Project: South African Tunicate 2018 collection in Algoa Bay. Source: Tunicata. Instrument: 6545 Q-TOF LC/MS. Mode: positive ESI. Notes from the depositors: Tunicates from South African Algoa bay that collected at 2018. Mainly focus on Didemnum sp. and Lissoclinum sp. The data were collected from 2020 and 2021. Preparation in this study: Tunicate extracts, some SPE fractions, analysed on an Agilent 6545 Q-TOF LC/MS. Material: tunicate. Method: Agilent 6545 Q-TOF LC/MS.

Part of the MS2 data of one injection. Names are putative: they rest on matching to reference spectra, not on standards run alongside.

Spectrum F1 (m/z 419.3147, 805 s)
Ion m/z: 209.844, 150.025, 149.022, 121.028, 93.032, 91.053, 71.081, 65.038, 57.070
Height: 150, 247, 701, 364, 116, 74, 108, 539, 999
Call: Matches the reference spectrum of Diisononyl phthalate. Formula C26H42O4, ion [M+H]+, structure CC(C)CCCCCCOC(=O)c1ccccc1C(=O)OCCCCCCC(C)C. A positional isomer or stereoisomer could give the same spectrum. (Benzene and substituted derivatives).
Annotated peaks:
- 57.070 = C4H9+
- 65.038 = C5H5+
- 121.028 = C7H5O2+
- 149.022 = C8H5O3+

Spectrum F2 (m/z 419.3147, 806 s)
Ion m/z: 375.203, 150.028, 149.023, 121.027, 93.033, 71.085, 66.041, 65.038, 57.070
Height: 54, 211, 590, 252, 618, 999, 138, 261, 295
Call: [M+H]+ of Diisononyl phthalate (C26H42O4); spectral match. CC(C)CCCCCCOC(=O)c1ccccc1C(=O)OCCCCCCC(C)C Regioisomers cannot be ruled out by MS2.
Annotated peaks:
- 57.070 = C4H9+
- 65.038 = C5H5+
- 71.085 = C5H11+
- 93.033 = C6H5O+
- 149.023 = C8H5O3+

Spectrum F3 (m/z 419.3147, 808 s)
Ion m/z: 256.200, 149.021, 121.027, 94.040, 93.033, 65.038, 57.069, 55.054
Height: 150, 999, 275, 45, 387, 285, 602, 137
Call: [M+H]+ of Diisononyl phthalate (C26H42O4); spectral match. C(CCCCCC(C)C)OC(=O)c1ccccc1C(=O)OCCCCCCC(C)C A positional isomer or stereoisomer could give the same spectrum. (Benzene and substituted derivatives).
Annotated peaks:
- 57.069 = C4H9+
- 65.038 = C5H5+
- 93.033 = C6H5O+

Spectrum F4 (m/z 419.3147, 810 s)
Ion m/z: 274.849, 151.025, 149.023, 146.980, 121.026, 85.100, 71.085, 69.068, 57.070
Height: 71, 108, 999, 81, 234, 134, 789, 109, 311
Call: Neutral formula C26H42O4 ([M+H]+); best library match Diisononyl phthalate, SMILES CC(C)CCCCCCOC(=O)c1ccccc1C(=O)OCCCCCCC(C)C. Ambiguous: Maxacalcitol (C=C1C(=CC=C2CCCC3(C)C2CCC3C(C)OCCC(C)(C)O)CC(O)CC1O) fits too. Class: Benzenoids / Benzene and substituted derivatives.
Annotated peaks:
- 57.070 = C4H9+
- 71.085 = C5H11+
- 149.023 = C8H5O3+

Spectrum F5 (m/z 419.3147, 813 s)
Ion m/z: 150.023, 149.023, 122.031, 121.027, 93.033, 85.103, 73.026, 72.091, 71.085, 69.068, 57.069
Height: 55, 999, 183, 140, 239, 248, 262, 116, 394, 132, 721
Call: [M+H]+, C26H42O4, CC(C)CCCCCCOC(=O)c1ccccc1C(=O)OCCCCCCC(C)C, Diisononyl phthalate [level 2] Stereochemistry is not determined.
Annotated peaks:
- 57.069 = C4H9+
- 71.085 = C5H11+
- 93.033 = C6H5O+
- 149.023 = C8H5O3+

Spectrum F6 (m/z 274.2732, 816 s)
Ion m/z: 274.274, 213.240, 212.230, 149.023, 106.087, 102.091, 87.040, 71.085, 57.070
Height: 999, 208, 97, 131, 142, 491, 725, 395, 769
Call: Ion formula C16H36NO2+; adduct and structure open.
Annotated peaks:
- 57.070 = C4H9+
- 71.085 = C5H11+
- 102.091 = C5H12NO+
- 274.274 = C16H36NO2+ (precursor)

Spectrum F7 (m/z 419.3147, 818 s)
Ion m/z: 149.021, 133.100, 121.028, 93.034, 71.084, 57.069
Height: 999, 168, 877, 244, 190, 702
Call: Neutral formula C26H42O4 ([M+H]+); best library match Diisononyl phthalate, SMILES CC(C)CCCCCCOC(=O)c1ccccc1C(=O)OCCCCCCC(C)C. Regioisomers cannot be ruled out by MS2.
Annotated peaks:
- 57.069 = C4H9+
- 93.034 = C6H5O+
- 121.028 = C7H5O2+

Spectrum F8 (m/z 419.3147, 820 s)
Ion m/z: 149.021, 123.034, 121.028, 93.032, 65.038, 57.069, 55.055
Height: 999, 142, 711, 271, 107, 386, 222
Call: [M+H]+ of Diisononyl phthalate (C26H42O4); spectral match. C(CCCOC(=O)c1ccccc1C(=O)OCCCCCCC(C)C)CCC(C)C A positional isomer or stereoisomer could give the same spectrum.
Annotated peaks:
- 57.069 = C4H9+
- 65.038 = C5H5+
- 121.028 = C7H5O2+

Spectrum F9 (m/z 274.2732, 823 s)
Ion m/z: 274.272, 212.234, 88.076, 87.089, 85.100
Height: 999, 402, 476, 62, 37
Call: Ion formula C16H36NO2+; adduct and structure open.
Candidates, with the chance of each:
- Palmitic acid, CCCCCCCCCCCCCCCC(=O)O as [M+NH4]+ 0.29
- Lauryldiethanolamine, CCCCCCCCCCCCN(CCO)CCO as [M+H]+ 0.07
- something else 0.64
Annotated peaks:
- 85.100 = C6H13+
- 88.076 = C4H10NO+
- 274.272 = C16H36NO2+ (precursor)

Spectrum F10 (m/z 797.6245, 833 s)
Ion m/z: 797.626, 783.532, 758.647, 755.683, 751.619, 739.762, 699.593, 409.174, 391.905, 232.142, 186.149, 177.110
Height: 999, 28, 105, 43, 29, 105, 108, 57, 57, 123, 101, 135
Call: Not annotated.

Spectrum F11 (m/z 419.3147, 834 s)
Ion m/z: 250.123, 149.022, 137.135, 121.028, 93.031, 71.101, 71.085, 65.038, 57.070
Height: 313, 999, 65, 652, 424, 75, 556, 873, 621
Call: Putatively Diisononyl phthalate (C26H42O4, [M+H]+): CC(C)CCCCCCOC(=O)c1ccccc1C(=O)OCCCCCCC(C)C A positional isomer or stereoisomer could give the same spectrum.
Annotated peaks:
- 57.070 = C4H9+
- 65.038 = C5H5+
- 71.085 = C5H11+
- 121.028 = C7H5O2+

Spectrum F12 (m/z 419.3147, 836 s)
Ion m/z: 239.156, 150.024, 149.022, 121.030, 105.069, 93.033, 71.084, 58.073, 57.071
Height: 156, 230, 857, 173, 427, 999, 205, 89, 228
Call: Ion C26H43O4+, likely [M+H]+ of C26H42O4; structure open. Class: Benzene and substituted derivatives.
Candidates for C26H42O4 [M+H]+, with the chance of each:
- Diisononyl phthalate, CC(C)CCCCCCOC(=O)c1ccccc1C(=O)OCCCCCCC(C)C 0.23
- CC(C)CCCCCCCCOC(=O)c1ccccc1C(=O)OCCCCC(C)C 0.04
- Dinonyl phthalate, CCCCCCCCCOC(=O)c1ccccc1C(=O)OCCCCCCCCC 0.03
- Octyl decyl phthalate, CCCCCCCCCCOC(=O)c1ccccc1C(=O)OCCCCCCCC 0.03
- something else 0.67
Annotated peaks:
- 93.033 = C6H5O+
- 105.069 = C8H9+
- 149.022 = C8H5O3+

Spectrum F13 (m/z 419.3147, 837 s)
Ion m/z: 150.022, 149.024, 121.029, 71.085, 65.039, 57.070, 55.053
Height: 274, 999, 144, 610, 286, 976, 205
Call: [M+H]+ of Diisononyl phthalate (C26H42O4); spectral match. c1ccc(C(=O)OCCCCCCC(C)C)c(C(=O)OCCCCCCC(C)C)c1 Regioisomers cannot be ruled out by MS2. Class: Benzenoids > Benzene and substituted derivatives.
Annotated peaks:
- 57.070 = C4H9+
- 65.039 = C5H5+
- 71.085 = C5H11+
- 121.029 = C7H5O2+

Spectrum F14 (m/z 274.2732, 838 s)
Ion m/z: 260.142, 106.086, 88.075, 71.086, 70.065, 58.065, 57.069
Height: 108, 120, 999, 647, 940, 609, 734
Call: Ion formula C16H36NO2+; adduct and structure open.
Candidates, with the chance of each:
- Lauryldiethanolamine, CCCCCCCCCCCCN(CCO)CCO as [M+H]+ 0.16
- 2-[2-ethyldecyl(2-hydroxyethyl)amino]ethanol, CCCCCCCCC(CC)CN(CCO)CCO as [M+H]+ 0.05
- Palmitic acid, CCCCCCCCCCCCCCCC(=O)O as [M+NH4]+ 0.04
- something else 0.75
Annotated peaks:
- 57.069 = C4H9+
- 58.065 = C3H8N+
- 70.065 = C4H8N+
- 71.086 = C5H11+
- 88.075 = C4H10NO+
- 106.086 = C4H12NO2+

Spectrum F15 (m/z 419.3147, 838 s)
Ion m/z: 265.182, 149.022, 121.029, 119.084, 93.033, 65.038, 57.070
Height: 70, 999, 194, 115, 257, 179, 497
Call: [M+H]+ of Diisononyl phthalate (C26H42O4); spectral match. C(CCCCCC(C)C)OC(=O)c1ccccc1C(=O)OCCCCCCC(C)C Stereochemistry is not determined.
Annotated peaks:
- 57.070 = C4H9+
- 65.038 = C5H5+
- 93.033 = C6H5O+
- 121.029 = C7H5O2+

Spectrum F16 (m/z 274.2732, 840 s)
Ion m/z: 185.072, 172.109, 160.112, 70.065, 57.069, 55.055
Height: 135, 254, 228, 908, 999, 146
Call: Ion formula C16H36NO2+; adduct and structure open.
Candidates, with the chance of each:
- Lauryldiethanolamine, CCCCCCCCCCCCN(CCO)CCO as [M+H]+ 0.16
- 2-[2-ethyldecyl(2-hydroxyethyl)amino]ethanol, CCCCCCCCC(CC)CN(CCO)CCO as [M+H]+ 0.05
- Palmitic acid, CCCCCCCCCCCCCCCC(=O)O as [M+NH4]+ 0.04
- something else 0.75
Annotated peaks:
- 55.055 = C4H7+
- 57.069 = C4H9+
- 70.065 = C4H8N+

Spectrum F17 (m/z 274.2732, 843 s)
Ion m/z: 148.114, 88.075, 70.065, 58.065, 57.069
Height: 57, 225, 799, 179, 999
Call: Ion formula C16H36NO2+; adduct and structure open.
Annotated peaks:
- 57.069 = C4H9+

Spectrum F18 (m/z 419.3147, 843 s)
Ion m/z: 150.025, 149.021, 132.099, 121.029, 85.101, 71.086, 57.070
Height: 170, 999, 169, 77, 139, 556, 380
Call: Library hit: Diisononyl phthalate; C26H42O4; [M+H]+; CC(C)CCCCCCOC(=O)c1ccccc1C(=O)OCCCCCCC(C)C. The spectrum does not separate it from Maxacalcitol (C=C1C(=CC=C2CCCC3(C)C2CCC3C(C)OCCC(C)(C)O)CC(O)CC1O). (Benzene and substituted derivatives).
Annotated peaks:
- 57.070 = C4H9+
- 71.086 = C5H11+
- 85.101 = C6H13+
- 121.029 = C7H5O2+

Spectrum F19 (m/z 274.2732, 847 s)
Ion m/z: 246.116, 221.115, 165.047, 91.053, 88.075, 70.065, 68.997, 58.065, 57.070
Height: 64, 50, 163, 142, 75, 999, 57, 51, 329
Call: Ion formula C16H36NO2+; adduct and structure open.
Annotated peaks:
- 57.070 = C4H9+

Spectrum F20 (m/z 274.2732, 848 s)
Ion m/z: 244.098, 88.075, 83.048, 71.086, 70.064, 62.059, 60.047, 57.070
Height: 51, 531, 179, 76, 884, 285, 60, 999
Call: Ion formula C16H36NO2+; adduct and structure open.
Annotated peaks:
- 57.070 = C4H9+
- 71.086 = C5H11+
- 83.048 = C5H7O+

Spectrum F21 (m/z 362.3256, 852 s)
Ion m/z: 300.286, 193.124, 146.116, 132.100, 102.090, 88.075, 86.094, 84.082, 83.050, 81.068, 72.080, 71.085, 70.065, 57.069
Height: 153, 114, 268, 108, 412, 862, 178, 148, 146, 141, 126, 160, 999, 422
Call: Ion formula C20H44NO4+; adduct and structure open.
Candidates, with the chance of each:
- CCCCCCCCCCCCN(CCOCCO)CCOCCO as [M+H]+ 0.22
- CCCCCCCCCCCC[N+](CCO)(CCO)CCOCCO as [M]+ (in silico) 0.07
- something else 0.71
Annotated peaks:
- 57.069 = C4H9+
- 70.065 = C4H8N+
- 71.085 = C5H11+
- 72.080 = C4H10N+
- 83.050 = C5H7O+
- 88.075 = C4H10NO+
- 102.090 = C5H12NO+

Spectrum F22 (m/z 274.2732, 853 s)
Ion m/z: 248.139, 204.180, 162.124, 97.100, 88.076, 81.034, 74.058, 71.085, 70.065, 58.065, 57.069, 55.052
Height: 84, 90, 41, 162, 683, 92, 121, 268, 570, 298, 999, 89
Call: Ion formula C16H36NO2+; adduct and structure open.
Candidates, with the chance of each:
- Lauryldiethanolamine, CCCCCCCCCCCCN(CCO)CCO as [M+H]+ 0.16
- 2-[2-ethyldecyl(2-hydroxyethyl)amino]ethanol, CCCCCCCCC(CC)CN(CCO)CCO as [M+H]+ 0.05
- Palmitic acid, CCCCCCCCCCCCCCCC(=O)O as [M+NH4]+ 0.04
- something else 0.75
Annotated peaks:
- 57.069 = C4H9+
- 58.065 = C3H8N+
- 70.065 = C4H8N+
- 71.085 = C5H11+
- 88.076 = C4H10NO+
- 97.100 = C7H13+

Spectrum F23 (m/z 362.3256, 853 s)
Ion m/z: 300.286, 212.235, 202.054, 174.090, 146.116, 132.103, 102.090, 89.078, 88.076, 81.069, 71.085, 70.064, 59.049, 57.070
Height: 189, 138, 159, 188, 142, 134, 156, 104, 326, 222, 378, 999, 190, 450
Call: Ion formula C20H44NO4+; adduct and structure open.
Annotated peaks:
- 57.070 = C4H9+
- 59.049 = C3H7O+
- 70.064 = C4H8N+
- 71.085 = C5H11+
- 81.069 = C6H9+
- 88.076 = C4H10NO+

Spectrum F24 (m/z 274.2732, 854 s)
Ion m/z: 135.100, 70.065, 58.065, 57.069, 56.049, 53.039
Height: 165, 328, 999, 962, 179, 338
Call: Ion formula C16H36NO2+; adduct and structure open.
Annotated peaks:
- 53.039 = C4H5+
- 56.049 = C3H6N+
- 57.069 = C4H9+
- 58.065 = C3H8N+
- 70.065 = C4H8N+

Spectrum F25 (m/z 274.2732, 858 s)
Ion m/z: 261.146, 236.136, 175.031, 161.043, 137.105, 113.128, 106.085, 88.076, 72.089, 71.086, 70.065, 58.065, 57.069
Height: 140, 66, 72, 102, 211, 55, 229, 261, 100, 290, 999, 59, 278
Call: Ion formula C16H36NO2+; adduct and structure open.
Annotated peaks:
- 57.069 = C4H9+
- 71.086 = C5H11+

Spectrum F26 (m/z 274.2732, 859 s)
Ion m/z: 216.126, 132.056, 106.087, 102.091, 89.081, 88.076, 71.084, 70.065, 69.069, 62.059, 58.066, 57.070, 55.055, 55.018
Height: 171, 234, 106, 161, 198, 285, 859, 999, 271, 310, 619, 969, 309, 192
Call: Ion formula C16H36NO2+; adduct and structure open.
Annotated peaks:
- 55.018 = C3H3O+
- 55.055 = C4H7+
- 57.070 = C4H9+

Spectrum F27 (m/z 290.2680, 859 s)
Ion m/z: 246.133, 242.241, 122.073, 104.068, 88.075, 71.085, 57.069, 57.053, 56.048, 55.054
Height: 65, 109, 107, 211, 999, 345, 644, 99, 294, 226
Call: Ion formula C16H36NO3+; adduct and structure open. Class: Organonitrogen compounds.
Candidates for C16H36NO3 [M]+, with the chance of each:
- dodecyl-hydroxy-bis(2-hydroxyethyl)azanium, CCCCCCCCCCCC[N+](O)(CCO)CCO 0.30
- something else 0.70
Annotated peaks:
- 55.054 = C4H7+
- 57.069 = C4H9+
- 71.085 = C5H11+
- 88.075 = C4H10NO+

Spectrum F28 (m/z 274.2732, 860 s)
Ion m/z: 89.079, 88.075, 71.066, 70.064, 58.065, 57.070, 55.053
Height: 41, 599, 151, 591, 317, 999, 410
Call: Ion formula C16H36NO2+; adduct and structure open.
Candidates, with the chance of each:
- Lauryldiethanolamine, CCCCCCCCCCCCN(CCO)CCO as [M+H]+ 0.16
- 2-[2-ethyldecyl(2-hydroxyethyl)amino]ethanol, CCCCCCCCC(CC)CN(CCO)CCO as [M+H]+ 0.05
- Palmitic acid, CCCCCCCCCCCCCCCC(=O)O as [M+NH4]+ 0.04
- something else 0.75
Annotated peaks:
- 57.070 = C4H9+
- 58.065 = C3H8N+
- 70.064 = C4H8N+
- 88.075 = C4H10NO+

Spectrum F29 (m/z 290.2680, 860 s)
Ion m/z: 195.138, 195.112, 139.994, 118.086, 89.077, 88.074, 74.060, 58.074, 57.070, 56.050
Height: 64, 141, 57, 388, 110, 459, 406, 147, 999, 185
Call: Ion formula C16H36NO3+; adduct and structure open. Class: Organonitrogen compounds.
Candidates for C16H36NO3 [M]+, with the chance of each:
- dodecyl-hydroxy-bis(2-hydroxyethyl)azanium, CCCCCCCCCCCC[N+](O)(CCO)CCO 0.30
- something else 0.70
Annotated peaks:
- 56.050 = C3H6N+
- 57.070 = C4H9+
- 74.060 = C3H8NO+
- 118.086 = C5H12NO2+

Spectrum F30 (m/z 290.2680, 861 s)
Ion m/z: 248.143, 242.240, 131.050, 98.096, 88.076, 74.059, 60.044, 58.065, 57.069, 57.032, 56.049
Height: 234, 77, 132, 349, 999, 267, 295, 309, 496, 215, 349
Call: Ion formula C16H36NO3+; adduct and structure open.
Annotated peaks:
- 56.049 = C3H6N+
- 57.069 = C4H9+
- 58.065 = C3H8N+
- 60.044 = C2H6NO+
- 74.059 = C3H8NO+
- 88.076 = C4H10NO+
- 98.096 = C6H12N+

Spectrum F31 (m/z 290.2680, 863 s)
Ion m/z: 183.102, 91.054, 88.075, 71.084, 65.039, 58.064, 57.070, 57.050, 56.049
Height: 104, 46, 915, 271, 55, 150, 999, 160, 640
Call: Ion formula C16H36NO3+; adduct and structure open.
Annotated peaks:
- 56.049 = C3H6N+
- 57.070 = C4H9+
- 58.064 = C3H8N+
- 65.039 = C5H5+
- 88.075 = C4H10NO+
- 91.054 = C7H7+

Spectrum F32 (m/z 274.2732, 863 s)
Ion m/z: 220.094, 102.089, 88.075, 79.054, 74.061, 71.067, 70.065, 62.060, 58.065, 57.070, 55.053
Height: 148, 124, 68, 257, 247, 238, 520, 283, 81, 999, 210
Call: Ion formula C16H36NO2+; adduct and structure open.
Annotated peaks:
- 57.070 = C4H9+
- 79.054 = C6H7+

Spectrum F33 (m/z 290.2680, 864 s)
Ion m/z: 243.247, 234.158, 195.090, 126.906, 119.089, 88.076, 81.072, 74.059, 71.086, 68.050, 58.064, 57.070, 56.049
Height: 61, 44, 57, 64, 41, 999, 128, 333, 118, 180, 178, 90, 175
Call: Ion formula C16H36NO3+; adduct and structure open.
Annotated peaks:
- 56.049 = C3H6N+
- 57.070 = C4H9+
- 68.050 = C4H6N+
- 71.086 = C5H11+
- 74.059 = C3H8NO+
- 88.076 = C4H10NO+
